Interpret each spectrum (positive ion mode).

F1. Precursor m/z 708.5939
{377.3210, 100}(C28H41+)  {157.1016, 24}(C12H13+)  {159.1172, 18}(C12H15+)  {393.3158, 8}(C28H41O+)  {81.0702, 7}(C6H9+)
{93.0701, 7}(C7H9+)  {83.0860, 7}(C6H11+)  {171.1175, 6}(C13H15+)  {95.0857, 6}(C7H11+)  {107.0857, 6}(C8H11+)
Call: C46H78NO4+; most likely C46H74O4 as [M+NH4]+. No structure assigned. Class: Steroids and steroid derivatives. Observed at 1346 s.
Ranked candidates for C46H74O4 [M+NH4]+: 0.24 CCCCCC=CCC=CCCCCCCCC(=O)OC1CCC2(C)C3CCC4(C)C(C(C)C=CC(C)C(C)C)CCC4C34C=CC2(C1)OO4 | 0.04 Erinarol C, CCC=CCC=CCC=CCCCCCCCC(=O)OC1C=C2C3CCC(C(C)C=CC(C)C(C)C)C3(C)CCC2C2(C)CCC(O)CC12O | 0.72 not listed

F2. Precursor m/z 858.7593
{561.4880, 100}(C36H65O4+)  {599.5054, 54}(C39H67O4+)  {95.0857, 48}(C7H11+)  {81.0702, 41}(C6H9+)  {109.1014, 23}(C8H13+)
{121.1013, 11}(C9H13+)  {91.0544, 10}(C7H7+)  {97.1015, 9}(C7H13+)  {107.0859, 7}(C8H11+)  {292.2869, 7}
Call: Lipid: TG 51:4 (C54H96O6, [M+NH4]+). Observed at 1356 s.

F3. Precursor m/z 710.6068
{377.3211, 100}(C28H41+)  {157.1017, 22}(C12H13+)  {159.1178, 19}(C12H15+)  {393.3173, 4}(C28H41O+)  {121.1012, 4}(C9H13+)
{81.0700, 4}(C6H9+)  {83.0857, 4}  {173.0964, 3}  {133.1012, 3}  {378.3254, 3}
Call: C46H80NO4+; most likely C46H76O4 as [M+NH4]+. No structure assigned. Observed at 1358 s.
Ranked candidates for C46H76O4 [M+NH4]+: 0.06 CCCCCC=CCC=CCCCCCCCC(=O)OC1C=C2C3CCC(C(C)C=CC(C)C(C)C)C3(C)CCC2C2(C)CCC(O)CC12O | 0.06 CCCCCCCCC=CCCCCCCCC(=O)OC1CCC2(C)C3CCC4(C)C(C(C)C=CC(C)C(C)C)CCC4C34C=CC2(C1)OO4 (in silico) | 0.04 CCCCCCCCC=CCCCCCCCC(=O)OC1C2=C(CCC3(C)C2CCC3C(C)C=CC(C)C(C)C)C2(C)CCC(O)CC23OC13 (in silico) | 0.84 not listed

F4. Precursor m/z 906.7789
{95.0857, 100}(C7H11+)  {575.5051, 78}(C37H67O4+)  {81.0702, 74}(C6H9+)  {633.5098, 71}(C39H69O6+)  {109.1016, 48}(C8H13+)
{577.5245, 47}  {603.5349, 38}(C39H71O4+)  {107.0857, 32}(C8H11+)  {609.5090, 31}(C37H69O6+)  {607.4927, 31}(C37H67O6+)
Call: Ion C55H104NO8+; neutral C55H100O8, RDBE 6; structure open. Observed at 1359 s.

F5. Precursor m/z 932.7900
{601.5199, 100}(C39H69O4+)  {95.0857, 96}(C7H11+)  {81.0702, 81}(C6H9+)  {635.5230, 80}(C39H71O6+)  {633.5101, 75}(C39H69O6+)
{109.1012, 47}(C8H13+)  {603.5378, 43}(C39H71O4+)  {83.0857, 35}(C6H11+)  {121.1015, 34}(C9H13+)  {155.1433, 33}(C10H19O+)
Call: C57H106NO8+; most likely C57H102O8 as [M+NH4]+. No structure assigned. Observed at 1370 s.

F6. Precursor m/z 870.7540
{575.5041, 100}(C37H67O4+)  {597.4884, 99}(C39H65O4+)  {573.4881, 96}(C37H65O4+)  {95.0857, 93}(C7H11+)  {81.0702, 87}(C6H9+)
{109.1014, 44}(C8H13+)  {93.0701, 44}(C7H9+)  {121.1014, 39}(C9H13+)  {79.0546, 33}(C6H7+)  {107.0857, 31}(C8H11+)
Call: [M+NH4]+ of TG 52:5, C55H96O6 (rule-based lipid annotation). Observed at 1373 s.

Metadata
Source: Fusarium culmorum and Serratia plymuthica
Mass spectrometer: Q-Exactive
Preparation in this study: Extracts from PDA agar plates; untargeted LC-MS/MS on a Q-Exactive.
Medium: PDA agar
Treatment: co-culture interaction zone
Project: Fusarium - Serratia Interaction
MassIVE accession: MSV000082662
